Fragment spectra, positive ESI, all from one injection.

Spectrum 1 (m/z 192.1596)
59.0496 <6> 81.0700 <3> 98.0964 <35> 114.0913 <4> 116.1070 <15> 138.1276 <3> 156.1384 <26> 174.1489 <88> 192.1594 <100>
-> Putatively Triisopropanolamine (C9H21NO3, [M+H]+): CC(O)CN(CC(C)O)CC(C)O. RT = 0.2 min.
Annotated peaks: 192.1594 = precursor; 174.1489 = C9H20NO2+ (H2O lost); 156.1384 = C9H18NO+ (2 H2O lost); 138.1276 = C9H16N+ (3 H2O lost); 116.1070 = C6H14NO+ (C3H8O2 lost); 114.0913 = C6H12NO+ (C3H10O2 lost); 98.0964 = C6H12N+ (C3H10O3 lost); 81.0700 = C6H9+ (C3H13NO3 lost); 59.0496 = C3H7O+ (C6H15NO2 lost)

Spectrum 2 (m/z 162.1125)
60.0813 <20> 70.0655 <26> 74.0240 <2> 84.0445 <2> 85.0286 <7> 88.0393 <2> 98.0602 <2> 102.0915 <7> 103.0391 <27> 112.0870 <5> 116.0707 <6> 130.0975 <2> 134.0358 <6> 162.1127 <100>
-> Composition C7H16NO3+; not identified further. RT = 0.3 min.
Annotated peaks: 162.1127 = precursor; 116.0707 = C5H10NO2+ (C2H6O lost); 103.0391 = C4H7O3+ (C3H9N lost); 102.0915 = C5H12NO+ (C2H4O2 lost); 98.0602 = C5H8NO+ (C2H8O2 lost); 88.0393 = C3H6NO2+ (C4H10O lost); 85.0286 = C4H5O2+ (C3H11NO lost); 84.0445 = C4H6NO+ (C3H10O2 lost); 74.0240 = C2H4NO2+ (C5H12O lost); 70.0655 = C4H8N+ (C3H8O3 lost); 60.0813 = C3H10N+ (C4H6O3 lost)

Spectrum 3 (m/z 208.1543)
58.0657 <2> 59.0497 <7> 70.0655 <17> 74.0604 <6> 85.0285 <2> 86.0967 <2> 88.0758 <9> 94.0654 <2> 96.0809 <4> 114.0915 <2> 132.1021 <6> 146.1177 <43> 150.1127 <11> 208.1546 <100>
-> Composition C9H22NO4+; not identified further. RT = 0.3 min.
Structure candidates for C9H22NO4 [M]+, most likely first: tris(2-hydroxyethyl)-(2-hydroxypropyl)azanium, CC(O)C[N+](CCO)(CCO)CCO: 19%; not listed: 81%
Annotated peaks: 208.1546 = precursor; 150.1127 = C6H16NO3+ (C3H6O lost); 146.1177 = C7H16NO2+ (C2H6O2 lost); 132.1021 = C6H14NO2+ (C3H8O2 lost); 114.0915 = C6H12NO+ (C3H10O3 lost); 96.0809 = C6H10N+ (C3H12O4 lost); 94.0654 = C6H8N+ (C3H14O4 lost); 88.0758 = C4H10NO+ (C5H12O3 lost); 85.0285 = C4H5O2+ (C5H17NO2 lost); 74.0604 = C3H8NO+ (C6H14O3 lost); 70.0655 = C4H8N+ (C5H14O4 lost); 59.0497 = C3H7O+ (C6H15NO3 lost)

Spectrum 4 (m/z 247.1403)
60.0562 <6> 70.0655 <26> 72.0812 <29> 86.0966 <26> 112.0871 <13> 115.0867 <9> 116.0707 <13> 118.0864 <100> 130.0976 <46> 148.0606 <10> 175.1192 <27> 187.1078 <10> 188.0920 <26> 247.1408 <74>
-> Likely formula C9H18N4O4 ([M+H]+, ion C9H19N4O4+). Class: Carboxylic acids and derivatives. RT = 0.3 min.
Structure candidates for C9H18N4O4 [M+H]+, most likely first: CC(O)C(=O)NC(CCCNC(=N)N)C(=O)O (in silico): 13%; not listed: 87%
Annotated peaks: 247.1408 = precursor; 188.0920 = C8H14NO4+ (CH5N3 lost); 187.1078 = C8H15N2O3+ (CH4N2O lost); 175.1192 = C6H15N4O2+ (C3H4O2 lost); 148.0606 = C5H10NO4+ (C4H9N3 lost); 130.0976 = C5H12N3O+ (C4H7NO3 lost); 118.0864 = C5H12NO2+ (C4H7N3O2 lost); 116.0707 = C5H10NO2+ (C4H9N3O2 lost); 115.0867 = C5H11N2O+ (C4H8N2O3 lost); 112.0871 = C5H10N3+ (C4H9NO4 lost); 86.0966 = C5H12N+ (C4H7N3O4 lost); 72.0812 = C4H10N+ (C5H9N3O4 lost); 70.0655 = C4H8N+ (C5H11N3O4 lost)

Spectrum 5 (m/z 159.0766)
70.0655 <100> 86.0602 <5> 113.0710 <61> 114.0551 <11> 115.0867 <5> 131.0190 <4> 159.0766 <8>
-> Likely formula C6H10N2O3 ([M+H]+, ion C6H11N2O3+). Class: Carboxylic acids and derivatives. RT = 0.3 min.
Structure candidates for C6H10N2O3 [M+H]+, most likely first: NC(CCCN=C=O)C(=O)O (in silico): 9%; 2-oxo-1,3-diazepane-4-carboxylic acid, O=C1NCCCC(C(=O)O)N1: 7%; not listed: 84%
Annotated peaks: 159.0766 = precursor; 115.0867 = C5H11N2O+ (CO2 lost); 114.0551 = C5H8NO2+ (CH3NO lost); 113.0710 = C5H9N2O+ (CH2O2 lost); 86.0602 = C4H8NO+ (C2H3NO2 lost); 70.0655 = C4H8N+ (C2H3NO3 lost)

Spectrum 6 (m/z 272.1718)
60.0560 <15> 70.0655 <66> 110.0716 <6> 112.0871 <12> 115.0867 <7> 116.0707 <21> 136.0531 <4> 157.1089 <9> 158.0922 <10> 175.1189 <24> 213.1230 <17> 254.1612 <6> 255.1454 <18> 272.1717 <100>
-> Likely formula C11H21N5O3 ([M+H]+, ion C11H22N5O3+). Class: Carboxylic acids and derivatives. RT = 0.3 min.
Structure candidates for C11H21N5O3 [M+H]+, most likely first: NC(N)=NCCCC(N)C(=O)N1CCCC1C(=O)O: 40%; Prolylarginine, N=C(N)NCCCC(NC(=O)C1CCCN1)C(=O)O: 7%; not listed: 53%
Annotated peaks: 272.1717 = precursor; 255.1454 = C11H19N4O3+ (NH3 lost); 254.1612 = C11H20N5O2+ (H2O lost); 213.1230 = C10H17N2O3+ (CH5N3 lost); 175.1189 = C6H15N4O2+ (C5H7NO lost); 158.0922 = C6H12N3O2+ (C5H10N2O lost); 157.1089 = C6H13N4O+ (C5H9NO2 lost); 116.0707 = C5H10NO2+ (C6H12N4O lost); 115.0867 = C5H11N2O+ (C6H11N3O2 lost); 112.0871 = C5H10N3+ (C6H12N2O3 lost); 110.0716 = C5H8N3+ (C6H14N2O3 lost); 70.0655 = C4H8N+

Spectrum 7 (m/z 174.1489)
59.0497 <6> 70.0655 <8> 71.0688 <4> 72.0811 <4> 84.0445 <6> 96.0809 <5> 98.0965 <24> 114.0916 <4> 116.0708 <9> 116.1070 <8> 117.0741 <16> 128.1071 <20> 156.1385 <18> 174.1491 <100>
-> Composition C9H20NO2+; not identified further. RT = 0.3 min.
Annotated peaks: 174.1491 = precursor; 156.1385 = C9H18NO+ (H2O lost); 128.1071 = C7H14NO+ (C2H6O lost); 116.1070 = C6H14NO+ (C3H6O lost); 116.0708 = C5H10NO2+ (C4H10 lost); 114.0916 = C6H12NO+ (C3H8O lost); 98.0965 = C6H12N+ (C3H8O2 lost); 96.0809 = C6H10N+ (C3H10O2 lost); 84.0445 = C4H6NO+ (C5H14O lost); 72.0811 = C4H10N+ (C5H10O2 lost); 70.0655 = C4H8N+ (C5H12O2 lost); 59.0497 = C3H7O+ (C6H13NO lost)

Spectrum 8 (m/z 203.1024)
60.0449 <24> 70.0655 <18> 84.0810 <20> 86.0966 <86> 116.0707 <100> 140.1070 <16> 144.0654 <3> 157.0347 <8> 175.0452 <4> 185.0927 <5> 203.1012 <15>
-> Likely formula C8H14N2O4 ([M+H]+, ion C8H15N2O4+). Class: Carboxylic acids and derivatives. RT = 0.3 min.
Structure candidates for C8H14N2O4 [M+H]+, most likely first: Ser-Pro, NC(CO)C(=O)N1CCCC1C(=O)O: 49%; NC(CC(=O)O)C(=O)N1CCCC1O: 3%; not listed: 48%
Annotated peaks: 203.1012 = precursor; 185.0927 = C8H13N2O3+ (H2O lost); 116.0707 = C5H10NO2+ (C3H5NO2 lost); 86.0966 = C5H12N+ (C3H3NO4 lost); 84.0810 = C5H10N+ (C3H5NO4 lost); 70.0655 = C4H8N+ (C4H7NO4 lost); 60.0449 = C2H6NO+ (C6H9NO3 lost)

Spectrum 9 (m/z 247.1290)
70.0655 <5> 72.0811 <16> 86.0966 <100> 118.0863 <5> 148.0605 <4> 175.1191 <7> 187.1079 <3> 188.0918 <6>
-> Level 3: related to the [M+H]+ ion of gamma-Glutamyl-2-aminobutyric acid, CCC(NC(=O)CCC(N)C(=O)O)C(=O)O, with +CH2 (+14.0157 Da). Formula C10H18N2O5, [M+H]+. Likely change: one more CH2 (methylated form or homolog). The scaffold is a hypothesis. RT = 0.3 min.
Annotated peaks: 187.1079 = C8H15N2O3+ (C2H4O2 lost); 118.0863 = C5H12NO2+ (C5H7NO3 lost); 86.0966 = C5H12N+ (C5H7NO5 lost); 72.0811 = C4H10N+ (C6H9NO5 lost)

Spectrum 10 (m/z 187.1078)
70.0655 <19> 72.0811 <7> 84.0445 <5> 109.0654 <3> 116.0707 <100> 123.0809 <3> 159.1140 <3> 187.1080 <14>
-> Likely formula C8H14N2O3 ([M+H]+, ion C8H15N2O3+). Class: Carboxylic acids and derivatives. RT = 0.3 min.
Structure candidates for C8H14N2O3 [M+H]+, most likely first: Alanyl-proline, CC(N)C(=O)N1CCCC1C(=O)O: 44%; not listed: 56%
Annotated peaks: 187.1080 = precursor; 116.0707 = C5H10NO2+ (C3H5NO lost); 84.0445 = C4H6NO+ (C4H9NO2 lost); 72.0811 = C4H10N+ (C4H5NO3 lost); 70.0655 = C4H8N+ (C4H7NO3 lost)

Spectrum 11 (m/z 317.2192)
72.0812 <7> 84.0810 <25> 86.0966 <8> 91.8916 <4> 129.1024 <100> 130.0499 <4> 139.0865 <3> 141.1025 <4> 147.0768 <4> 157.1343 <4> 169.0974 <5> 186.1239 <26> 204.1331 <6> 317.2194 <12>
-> Likely formula C14H28N4O4 ([M+H]+, ion C14H29N4O4+). Class: Polypeptides. RT = 0.4 min.
Structure candidates for C14H28N4O4 [M+H]+, most likely first: Gly-Lys-Leu, CC(C)CC(NC(=O)C(CCCCN)NC(=O)CN)C(=O)O: 6%; Gly-Lys-Ile, CCC(C)C(NC(=O)C(CCCCN)NC(=O)CN)C(=O)O: 4%; not listed: 90%
Annotated peaks: 317.2194 = precursor; 186.1239 = C8H16N3O2+ (C6H13NO2 lost); 169.0974 = C8H13N2O2+ (C6H16N2O2 lost); 130.0499 = C5H8NO3+ (C9H21N3O lost); 129.1024 = C6H13N2O+ (C8H16N2O3 lost); 86.0966 = C5H12N+; 84.0810 = C5H10N+; 72.0812 = C4H10N+

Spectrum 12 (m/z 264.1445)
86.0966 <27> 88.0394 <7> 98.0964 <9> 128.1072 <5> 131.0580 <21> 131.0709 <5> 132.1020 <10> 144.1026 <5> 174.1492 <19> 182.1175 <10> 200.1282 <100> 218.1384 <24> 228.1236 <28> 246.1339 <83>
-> Likely formula C11H21NO6 ([M+H]+, ion C11H22NO6+). Class: Carboxylic acids and derivatives. RT = 0.4 min.
Structure candidates for C11H21NO6 [M+H]+, most likely first: CC(C)CC(NCC(=O)C(O)C(O)CO)C(=O)O: 19%; CC(C)CC(NCC1(O)OCC(O)C1O)C(=O)O (in silico): 6%; not listed: 75%
Annotated peaks: 246.1339 = C11H20NO5+ (H2O lost); 228.1236 = C11H18NO4+ (2 H2O lost); 218.1384 = C10H20NO4+ (CH2O2 lost); 200.1282 = C10H18NO3+ (CH2O2 + H2O lost); 182.1175 = C10H16NO2+ (CH6O4 lost); 174.1492 = C9H20NO2+ (C2H2O4 lost); 144.1026 = C7H14NO2+ (C4H8O4 lost); 132.1020 = C6H14NO2+ (C5H8O4 lost); 131.0709 = C6H11O3+ (C5H11NO3 lost); 128.1072 = C7H14NO+ (C4H8O5 lost); 98.0964 = C6H12N+ (C5H10O6 lost); 88.0394 = C3H6NO2+ (C8H16O4 lost); 86.0966 = C5H12N+ (C6H10O6 lost)

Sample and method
Organism: Homo sapiens
Mass spectrometer: Q Exactive
Material: skin swab
Project: Pharm vs Control Skin study
Keywords: Skin, Metabolomics, Drugs
MassIVE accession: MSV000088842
